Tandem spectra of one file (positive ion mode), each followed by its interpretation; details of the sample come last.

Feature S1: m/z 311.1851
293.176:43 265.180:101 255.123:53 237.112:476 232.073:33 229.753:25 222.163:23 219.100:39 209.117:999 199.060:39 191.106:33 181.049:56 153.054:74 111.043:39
Tentative composition C17H27O5+. Retention time: 17.7 min.
Peak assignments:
- 153.054 = C8H9O3+
- 181.049 = C9H9O4+
- 209.117 = C12H17O3+
- 237.112 = C13H17O4+ (loss of C4H10O)
- 255.123 = C13H19O5+ (loss of C4H8)
- 265.180 = C16H25O3+ (loss of CH2O2)

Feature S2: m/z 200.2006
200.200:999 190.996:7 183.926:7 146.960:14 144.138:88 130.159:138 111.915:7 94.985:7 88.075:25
C12H26NO+; most likely C12H25NO as [M+H]+. No structure assigned. Retention time: 17.7 min.
Possible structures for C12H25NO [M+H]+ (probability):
- N,N-dibutylbutanamide, CCCCN(CCCC)C(=O)CCC (0.28)
- N,N-dibutyl-2-methylpropanamide, CCCCN(CCCC)C(=O)C(C)C (0.14)
- something else (0.58)
Peak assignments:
- 88.075 = C4H10NO+
- 130.159 = C8H20N+ (loss of C4H6O)
- 144.138 = C8H18NO+ (loss of C4H8)
- 200.200 = C12H26NO+ precursor

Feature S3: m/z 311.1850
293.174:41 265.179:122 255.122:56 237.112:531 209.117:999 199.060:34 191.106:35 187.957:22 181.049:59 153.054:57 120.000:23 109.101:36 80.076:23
Tentative composition C17H27O5+. Retention time: 17.7 min.
Peak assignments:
- 153.054 = C8H9O3+
- 181.049 = C9H9O4+
- 209.117 = C12H17O3+
- 237.112 = C13H17O4+ (loss of C4H10O)
- 255.122 = C13H19O5+ (loss of C4H8)
- 265.179 = C16H25O3+ (loss of CH2O2)
- 293.174 = C17H25O4+ (loss of H2O)

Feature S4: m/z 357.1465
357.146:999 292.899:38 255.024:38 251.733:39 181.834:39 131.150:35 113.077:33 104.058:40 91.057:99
Unknown. Retention time: 17.7 min.

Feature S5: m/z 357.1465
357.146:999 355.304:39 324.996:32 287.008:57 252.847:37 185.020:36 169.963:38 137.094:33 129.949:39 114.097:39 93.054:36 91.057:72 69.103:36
Unknown. Retention time: 17.8 min.

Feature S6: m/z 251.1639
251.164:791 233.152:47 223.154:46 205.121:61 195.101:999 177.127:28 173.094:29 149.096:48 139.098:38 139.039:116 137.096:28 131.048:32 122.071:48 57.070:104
Ion formula C15H23O3+; adduct and structure open. Likely class: Benzene and substituted derivatives. Retention time: 17.8 min.
Peak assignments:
- 57.070 = C4H9+
- 139.039 = C7H7O3+
- 149.096 = C10H13O+
- 195.101 = C11H15O3+ (loss of C4H8)
- 205.121 = C13H17O2+ (loss of C2H6O)
- 233.152 = C15H21O2+ (loss of H2O)
- 251.164 = C15H23O3+ precursor

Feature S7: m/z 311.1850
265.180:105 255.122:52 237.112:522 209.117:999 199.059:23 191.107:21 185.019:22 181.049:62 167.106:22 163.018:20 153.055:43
Tentative composition C17H27O5+. Retention time: 17.8 min.
Peak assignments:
- 153.055 = C8H9O3+
- 181.049 = C9H9O4+
- 209.117 = C12H17O3+
- 237.112 = C13H17O4+ (loss of C4H10O)
- 255.122 = C13H19O5+ (loss of C4H8)

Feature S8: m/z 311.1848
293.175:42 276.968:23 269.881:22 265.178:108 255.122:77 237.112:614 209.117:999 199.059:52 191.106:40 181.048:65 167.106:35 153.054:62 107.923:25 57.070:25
C17H27O5+; most likely C17H26O5 as [M+H]+. No structure assigned. Retention time: 18.0 min.
Peak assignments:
- 153.054 = C8H9O3+
- 181.048 = C9H9O4+
- 199.059 = C9H11O5+
- 209.117 = C12H17O3+
- 237.112 = C13H17O4+ (loss of C4H10O)
- 255.122 = C13H19O5+ (loss of C4H8)
- 265.178 = C16H25O3+ (loss of CH2O2)
- 293.175 = C17H25O4+ (loss of H2O)

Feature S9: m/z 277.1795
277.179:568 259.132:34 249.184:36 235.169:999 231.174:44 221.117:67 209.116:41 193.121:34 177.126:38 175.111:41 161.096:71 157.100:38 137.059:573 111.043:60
Ion formula C17H25O3+; adduct and structure open. Retention time: 18.1 min.
Peak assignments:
- 111.043 = C6H7O2+
- 137.059 = C8H9O2+
- 161.096 = C11H13O+
- 175.111 = C12H15O+
- 209.116 = C12H17O3+ (loss of C5H8)
- 221.117 = C13H17O3+ (loss of C4H8)
- 231.174 = C16H23O+ (loss of CH2O2)
- 235.169 = C15H23O2+ (loss of C2H2O)
- 277.179 = C17H25O3+ precursor

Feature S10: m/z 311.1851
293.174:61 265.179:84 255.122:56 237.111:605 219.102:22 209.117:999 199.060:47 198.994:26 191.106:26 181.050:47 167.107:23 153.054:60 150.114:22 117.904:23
Tentative composition C17H27O5+. Retention time: 18.2 min.
Peak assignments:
- 153.054 = C8H9O3+
- 181.050 = C9H9O4+
- 199.060 = C9H11O5+
- 209.117 = C12H17O3+
- 237.111 = C13H17O4+ (loss of C4H10O)
- 255.122 = C13H19O5+ (loss of C4H8)
- 265.179 = C16H25O3+ (loss of CH2O2)
- 293.174 = C17H25O4+ (loss of H2O)

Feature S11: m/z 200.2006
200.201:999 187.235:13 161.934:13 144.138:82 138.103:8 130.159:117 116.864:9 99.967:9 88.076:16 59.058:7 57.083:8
C12H26NO+; most likely C12H25NO as [M+H]+. No structure assigned. Retention time: 18.3 min.
Possible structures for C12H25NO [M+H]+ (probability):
- N,N-dibutylbutanamide, CCCCN(CCCC)C(=O)CCC (0.28)
- N,N-dibutyl-2-methylpropanamide, CCCCN(CCCC)C(=O)C(C)C (0.14)
- something else (0.58)
Peak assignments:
- 88.076 = C4H10NO+
- 130.159 = C8H20N+ (loss of C4H6O)
- 144.138 = C8H18NO+ (loss of C4H8)
- 200.201 = C12H26NO+ precursor

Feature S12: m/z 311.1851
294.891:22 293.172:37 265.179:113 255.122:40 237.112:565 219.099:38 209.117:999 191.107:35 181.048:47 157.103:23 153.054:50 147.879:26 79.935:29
Tentative composition C17H27O5+. Retention time: 18.3 min.
Peak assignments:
- 153.054 = C8H9O3+
- 181.048 = C9H9O4+
- 209.117 = C12H17O3+
- 237.112 = C13H17O4+ (loss of C4H10O)
- 255.122 = C13H19O5+ (loss of C4H8)
- 265.179 = C16H25O3+ (loss of CH2O2)

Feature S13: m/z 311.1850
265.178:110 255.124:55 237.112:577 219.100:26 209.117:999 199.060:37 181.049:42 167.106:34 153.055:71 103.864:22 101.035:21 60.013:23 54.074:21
Tentative composition C17H27O5+. Retention time: 18.3 min.
Peak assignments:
- 153.055 = C8H9O3+
- 181.049 = C9H9O4+
- 209.117 = C12H17O3+
- 237.112 = C13H17O4+ (loss of C4H10O)
- 265.178 = C16H25O3+ (loss of CH2O2)

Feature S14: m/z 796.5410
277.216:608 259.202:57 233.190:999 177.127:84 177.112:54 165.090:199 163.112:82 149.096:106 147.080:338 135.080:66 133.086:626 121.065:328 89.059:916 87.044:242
C40H78NO14+; most likely C40H74O14 as [M+NH4]+. No structure assigned. Likely class: Benzene and substituted derivatives. Retention time: 18.6 min.
Possible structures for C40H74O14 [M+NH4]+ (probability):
- Triton X-100.13, CC(C)(C)CC(C)(C)c1ccc(OCCOCCOCCOCCOCCOCCOCCOCCOCCOCCOCCOCCOCCO)cc1 (0.48)
- CCCCCCCCc1ccc(OCCOCCOCCOCCOCCOCCOCCOCCOCCOCCOCCOCCOCCO)cc1 (0.15)
- something else (0.37)
Peak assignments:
- 87.044 = C4H7O2+
- 89.059 = C4H9O2+
- 121.065 = C8H9O+
- 133.086 = C6H13O3+
- 135.080 = C9H11O+
- 147.080 = C10H11O+
- 149.096 = C10H13O+
- 163.112 = C11H15O+
- 165.090 = C10H13O2+
- 177.112 = C8H17O4+
- 177.127 = C12H17O+
- 233.190 = C16H25O+
- 277.216 = C18H29O2+

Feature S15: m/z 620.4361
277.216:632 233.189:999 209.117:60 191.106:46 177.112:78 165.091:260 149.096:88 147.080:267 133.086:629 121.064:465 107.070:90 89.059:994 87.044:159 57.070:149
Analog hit: Nonoxynol-9 | CCCCCCCCCc1ccc(OCCOCCOCCOCCOCCOCCOCCOCCOCCO)cc1 | [M+NH4]+ | delta -14.0157 | -CH2. 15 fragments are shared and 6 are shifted. Likely C32H58O10, observed as [M+NH4]+. Reads as one CH2 fewer (demethylated form or lower homolog). The formula is firmer than the structure. Retention time: 18.7 min.
Peak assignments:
- 57.070 = C4H9+
- 87.044 = C4H7O2+
- 89.059 = C4H9O2+
- 107.070 = C4H11O3+
- 121.064 = C8H9O+
- 133.086 = C6H13O3+
- 147.080 = C10H11O+
- 149.096 = C10H13O+
- 165.091 = C10H13O2+
- 177.112 = C8H17O4+
- 191.106 = C12H15O2+
- 209.117 = C12H17O3+
- 233.189 = C16H25O+
- 277.216 = C18H29O2+

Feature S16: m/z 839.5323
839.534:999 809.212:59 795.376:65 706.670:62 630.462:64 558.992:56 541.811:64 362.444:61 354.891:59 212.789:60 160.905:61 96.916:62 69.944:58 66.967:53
Not annotated. Retention time: 19.0 min.

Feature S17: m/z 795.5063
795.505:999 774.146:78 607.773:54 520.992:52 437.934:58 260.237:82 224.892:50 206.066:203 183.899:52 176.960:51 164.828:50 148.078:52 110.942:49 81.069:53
Not annotated. Retention time: 19.1 min.

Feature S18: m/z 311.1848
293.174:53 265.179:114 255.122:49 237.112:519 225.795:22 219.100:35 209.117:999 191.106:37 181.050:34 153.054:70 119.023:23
C17H27O5+; most likely C17H26O5 as [M+H]+. No structure assigned. Retention time: 19.3 min.
Peak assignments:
- 153.054 = C8H9O3+
- 209.117 = C12H17O3+
- 237.112 = C13H17O4+ (loss of C4H10O)
- 255.122 = C13H19O5+ (loss of C4H8)
- 265.179 = C16H25O3+ (loss of CH2O2)
- 293.174 = C17H25O4+ (loss of H2O)

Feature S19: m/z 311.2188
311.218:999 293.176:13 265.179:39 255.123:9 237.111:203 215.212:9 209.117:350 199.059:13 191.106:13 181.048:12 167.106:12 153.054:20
No confident match or formula. Retention time: 19.8 min.

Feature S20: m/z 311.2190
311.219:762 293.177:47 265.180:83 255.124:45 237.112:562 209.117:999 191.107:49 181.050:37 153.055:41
Not annotated. Retention time: 19.8 min.

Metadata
MS platform: LTQ Orbitrap Elite
Material: palytoxin standard
Run type: standard
Data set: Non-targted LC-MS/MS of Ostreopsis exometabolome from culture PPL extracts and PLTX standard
